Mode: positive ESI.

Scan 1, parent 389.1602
• '81.071','222' C6H9+
• '83.050','252' C5H7O+
• '93.071','254' C7H9+
• '105.070','268' C8H9+
• '107.086','224' C8H11+
• '109.065','224' C7H9O+
• '121.065','250' C8H9O+
• '123.081','234'
• '147.081','237' C10H11O+
• '173.097','238' C12H13O+
• '211.112','258' C15H15O+
• '213.092','240' C14H13O2+
• '255.138','252' C17H19O2+
• '283.133','319' C18H19O3+
• '297.150','324' C19H21O3+
• '311.129','273' C19H19O4+
• '329.141','359' C19H21O5+
• '343.155','279' C20H23O5+
• '357.141','253'
• '371.150','265' C21H23O6+
• '371.195','302'
• '389.164','1000' C21H25O7+ (precursor)
Call: Ion C21H25O7+, likely [M+H]+ of C21H24O7; structure open. (p = 0.84). Elutes at 359 s.

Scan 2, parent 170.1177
• '55.019','97' C3H3O+
• '55.055','405' C4H7+
• '57.071','133'
• '67.055','254' C5H7+
• '69.034','96' C4H5O+
• '69.071','99' C5H9+
• '79.055','374' C6H7+
• '81.071','182' C6H9+
• '83.086','753' C6H11+
• '86.061','145'
• '93.071','198' C7H9+
• '97.102','1000' C7H13+
• '100.113','143' C6H14N+
• '107.086','801' C8H11+
• '109.102','125'
• '111.081','101' C7H11O+
• '124.112','466' C8H14N+
• '125.096','912' C8H13O+
• '135.081','337' C9H11O+
• '142.123','369'
• '153.091','170' C9H13O2+
• '170.118','597' C9H16NO2+ (precursor)
Call: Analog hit: Azelaic acid | O=C(O)CCCCCCCC(=O)O | [M+H-H2O]+ | delta -0.9840 | +HN -O. That gives C9H16NO2+. Treat the relationship as a lead only. Elutes at 360 s.

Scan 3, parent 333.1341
• '157.101','424' C12H13+
• '159.081','325' C11H11O+
• '171.117','374' C13H15+
• '185.096','362' C13H13O+
• '199.112','418' C14H15O+
• '213.090','410'
• '213.128','347' C15H17O+
• '217.122','341' C14H17O2+
• '227.107','487' C15H15O2+
• '227.143','332' C16H19O+
• '241.122','463' C16H17O2+
• '245.116','331'
• '255.100','363'
• '269.116','331'
• '269.155','369'
• '273.114','571' C16H17O4+
• '287.129','502' C17H19O4+
• '287.165','339'
• '301.115','400'
• '315.129','446'
• '315.160','550'
• '333.136','1000' C18H21O6+ (precursor)
Call: Ion formula C18H21O6+; adduct and structure open. (p = 1.00). Elutes at 359 s.

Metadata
Listed for the study as a whole: Synechococcus, environmental samples
Acquired on: Q Exactive
Material: marine DOM
Method: Pos mode, MS2
Project: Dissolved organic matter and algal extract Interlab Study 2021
